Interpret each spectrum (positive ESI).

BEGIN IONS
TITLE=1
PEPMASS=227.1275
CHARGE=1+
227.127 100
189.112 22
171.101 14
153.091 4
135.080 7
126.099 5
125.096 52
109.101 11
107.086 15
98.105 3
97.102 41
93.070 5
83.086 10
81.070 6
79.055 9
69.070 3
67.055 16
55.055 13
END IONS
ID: The ion is C12H19O4+. Possibly formed in the source. Retention time: 175 s.

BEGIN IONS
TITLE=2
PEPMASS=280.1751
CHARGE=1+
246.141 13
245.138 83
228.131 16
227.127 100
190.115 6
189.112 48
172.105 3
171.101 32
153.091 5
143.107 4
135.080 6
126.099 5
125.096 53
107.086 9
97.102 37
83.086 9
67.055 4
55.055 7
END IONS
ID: Ion C12H26NO6+, likely [M+NH4]+ of C12H22O6; structure open. Retention time: 176 s.

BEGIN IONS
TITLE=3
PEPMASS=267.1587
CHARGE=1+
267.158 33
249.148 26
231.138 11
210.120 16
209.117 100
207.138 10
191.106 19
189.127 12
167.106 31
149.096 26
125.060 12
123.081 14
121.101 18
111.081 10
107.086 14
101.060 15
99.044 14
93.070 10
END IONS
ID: The ion is C15H23O4+. Retention time: 177 s.

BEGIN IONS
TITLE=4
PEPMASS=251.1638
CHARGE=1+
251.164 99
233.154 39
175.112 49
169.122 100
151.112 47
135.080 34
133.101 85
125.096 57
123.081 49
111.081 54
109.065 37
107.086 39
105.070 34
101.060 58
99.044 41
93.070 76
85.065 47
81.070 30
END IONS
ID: The ion is C15H23O3+. Retention time: 177 s.

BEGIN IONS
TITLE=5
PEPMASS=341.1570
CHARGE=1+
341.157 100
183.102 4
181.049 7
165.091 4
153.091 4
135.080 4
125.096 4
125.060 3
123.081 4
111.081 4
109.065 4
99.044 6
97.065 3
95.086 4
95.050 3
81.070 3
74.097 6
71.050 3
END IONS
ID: Ion C15H26NaO7+, likely [M+Na]+ of C15H26O7; structure open. This ion alone may not settle the call. Retention time: 179 s.

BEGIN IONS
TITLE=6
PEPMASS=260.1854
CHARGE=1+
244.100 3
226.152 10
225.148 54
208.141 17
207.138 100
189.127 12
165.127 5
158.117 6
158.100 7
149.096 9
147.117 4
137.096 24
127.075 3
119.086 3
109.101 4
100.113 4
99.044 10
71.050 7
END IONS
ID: Ion C13H26NO4+, likely [M+NH4]+ of C13H22O4; structure open. Retention time: 179 s.

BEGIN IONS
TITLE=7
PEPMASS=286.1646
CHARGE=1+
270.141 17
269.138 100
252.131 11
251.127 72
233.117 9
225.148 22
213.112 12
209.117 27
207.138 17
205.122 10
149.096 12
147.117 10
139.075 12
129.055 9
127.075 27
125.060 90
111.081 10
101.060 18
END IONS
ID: Fragment formulas: 269.138 C14H21O5+, 251.127 C14H19O4+, 225.148 C13H21O3+, 209.117 C12H17O3+, 127.075 C7H11O2+, 125.060 C7H9O2+. Ion C14H24NO5+, likely [M+NH4]+ of C14H20O5; structure open. Retention time: 181 s.

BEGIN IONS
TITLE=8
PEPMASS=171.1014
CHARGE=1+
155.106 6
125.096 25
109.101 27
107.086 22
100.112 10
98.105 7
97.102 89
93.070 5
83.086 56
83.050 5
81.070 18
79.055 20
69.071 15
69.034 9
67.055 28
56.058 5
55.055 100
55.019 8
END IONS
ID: The ion is C9H15O3+. Likely class: Lactones. Retention time: 182 s.

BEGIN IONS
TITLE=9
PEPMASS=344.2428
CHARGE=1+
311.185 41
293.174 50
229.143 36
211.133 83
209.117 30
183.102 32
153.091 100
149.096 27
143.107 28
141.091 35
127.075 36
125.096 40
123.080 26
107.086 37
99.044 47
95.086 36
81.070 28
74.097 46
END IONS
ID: Assigned ions: 211.133 C12H19O3+, 153.091 C9H13O2+, 125.096 C8H13O+, 107.086 C8H11+, 99.044 C5H7O2+, 95.086 C7H11+. The ion is C18H34NO5+. Retention time: 183 s.

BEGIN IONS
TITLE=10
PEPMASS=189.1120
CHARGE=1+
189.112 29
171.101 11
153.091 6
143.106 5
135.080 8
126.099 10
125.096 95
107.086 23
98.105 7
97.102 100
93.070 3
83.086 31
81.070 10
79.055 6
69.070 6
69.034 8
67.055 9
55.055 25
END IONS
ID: Azelaic acid, C9H16O4, [M+H]+, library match (level 2). SMILES O=C(O)CCCCCCCC(=O)O. Belongs to Fatty Acyls. Retention time: 184 s.

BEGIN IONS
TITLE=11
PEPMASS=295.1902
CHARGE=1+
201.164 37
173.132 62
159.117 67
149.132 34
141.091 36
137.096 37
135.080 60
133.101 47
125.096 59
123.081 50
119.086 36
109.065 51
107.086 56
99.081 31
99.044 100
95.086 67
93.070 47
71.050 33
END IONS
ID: Fragment formulas: 173.132 C13H17+, 159.117 C12H15+, 135.080 C9H11O+, 125.096 C8H13O+, 99.044 C5H7O2+, 95.086 C7H11+. Ion C17H27O4+, likely [M+H]+ of C17H26O4; structure open. Retention time: 185 s.

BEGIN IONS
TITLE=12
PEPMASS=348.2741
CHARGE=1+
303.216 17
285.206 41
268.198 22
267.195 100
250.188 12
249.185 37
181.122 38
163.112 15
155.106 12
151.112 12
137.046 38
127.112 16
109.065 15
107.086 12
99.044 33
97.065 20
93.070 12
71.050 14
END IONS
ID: Ion C18H38NO5+, likely [M+NH4]+ of C18H34O5; structure open. Retention time: 186 s.

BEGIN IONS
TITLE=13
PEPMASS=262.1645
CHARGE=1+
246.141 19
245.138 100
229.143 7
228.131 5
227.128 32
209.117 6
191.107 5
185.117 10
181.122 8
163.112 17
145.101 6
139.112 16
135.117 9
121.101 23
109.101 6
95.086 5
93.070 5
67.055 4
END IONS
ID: The ion is C12H24NO5+. Retention time: 186 s.

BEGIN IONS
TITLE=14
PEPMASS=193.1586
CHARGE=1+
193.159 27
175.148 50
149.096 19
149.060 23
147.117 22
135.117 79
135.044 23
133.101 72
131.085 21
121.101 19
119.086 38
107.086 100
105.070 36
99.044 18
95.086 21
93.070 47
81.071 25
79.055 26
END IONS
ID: Fragment formulas: 175.148 C13H19+, 135.117 C10H15+, 133.101 C10H13+, 107.086 C8H11+. The ion is C13H21O+. Retention time: 192 s.

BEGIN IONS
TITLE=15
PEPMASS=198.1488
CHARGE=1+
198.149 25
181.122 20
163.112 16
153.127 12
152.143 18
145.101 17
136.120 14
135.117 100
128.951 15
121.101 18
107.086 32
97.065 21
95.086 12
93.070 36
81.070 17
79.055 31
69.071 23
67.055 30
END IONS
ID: Tentative composition C11H20NO2+. Retention time: 194 s.

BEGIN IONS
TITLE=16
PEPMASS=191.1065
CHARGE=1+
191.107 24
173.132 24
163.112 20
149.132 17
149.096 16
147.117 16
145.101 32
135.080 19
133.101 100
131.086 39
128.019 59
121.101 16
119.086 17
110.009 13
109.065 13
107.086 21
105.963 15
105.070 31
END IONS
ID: Main product ions: 145.101 C11H13+, 133.101 C10H13+, 131.086 C10H11+, 105.070 C8H9+. The ion is C12H15O2+. Retention time: 196 s.

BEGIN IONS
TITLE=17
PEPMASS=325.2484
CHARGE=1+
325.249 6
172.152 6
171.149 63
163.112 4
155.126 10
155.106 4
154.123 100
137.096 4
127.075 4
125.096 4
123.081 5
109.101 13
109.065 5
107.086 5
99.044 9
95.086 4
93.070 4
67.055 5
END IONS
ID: Fragments: 171.149 C9H19N2O+, 154.123 C9H16NO+. Ion C18H33N2O3+, likely [M+H]+ of C18H32N2O3; structure open. Retention time: 196 s.

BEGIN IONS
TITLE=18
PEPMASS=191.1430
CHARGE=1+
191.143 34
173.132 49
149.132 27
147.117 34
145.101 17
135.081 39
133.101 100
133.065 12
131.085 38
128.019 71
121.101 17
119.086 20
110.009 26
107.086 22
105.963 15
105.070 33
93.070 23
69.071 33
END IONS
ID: The ion is C13H19O+. Retention time: 200 s.

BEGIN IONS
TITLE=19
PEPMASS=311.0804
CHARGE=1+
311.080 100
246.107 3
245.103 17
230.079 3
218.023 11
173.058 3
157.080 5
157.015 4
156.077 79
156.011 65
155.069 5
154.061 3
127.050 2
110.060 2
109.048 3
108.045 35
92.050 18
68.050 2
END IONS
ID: [M+H]+ of Sulfadimethoxine (C12H14N4O4S); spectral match. c1cc(N)ccc1S(=O)(=O)Nc1cc(OC)nc(OC)n1 Ambiguous: Sulfadoxine (COc1ncnc(NS(=O)(=O)c2ccc(N)cc2)c1OC) fits too. Compound class: Benzenoids / Benzene and substituted derivatives. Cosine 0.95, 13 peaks. Retention time: 203 s.

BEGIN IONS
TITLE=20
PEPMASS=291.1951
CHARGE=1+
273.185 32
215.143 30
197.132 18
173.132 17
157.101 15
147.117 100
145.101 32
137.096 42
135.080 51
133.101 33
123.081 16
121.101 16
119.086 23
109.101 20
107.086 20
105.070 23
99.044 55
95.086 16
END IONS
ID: Fragment formulas: 147.117 C11H15+, 135.080 C9H11O+, 99.044 C5H7O2+. Ion C18H27O3+, likely [M+H]+ of C18H26O3; structure open. Retention time: 204 s.

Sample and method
Species: Homo sapiens
Instrument: Q Exactive
Study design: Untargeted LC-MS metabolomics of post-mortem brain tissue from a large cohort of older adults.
Sample metadata: material: brain tissue
Title: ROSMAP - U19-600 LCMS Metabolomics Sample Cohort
Tags: brain
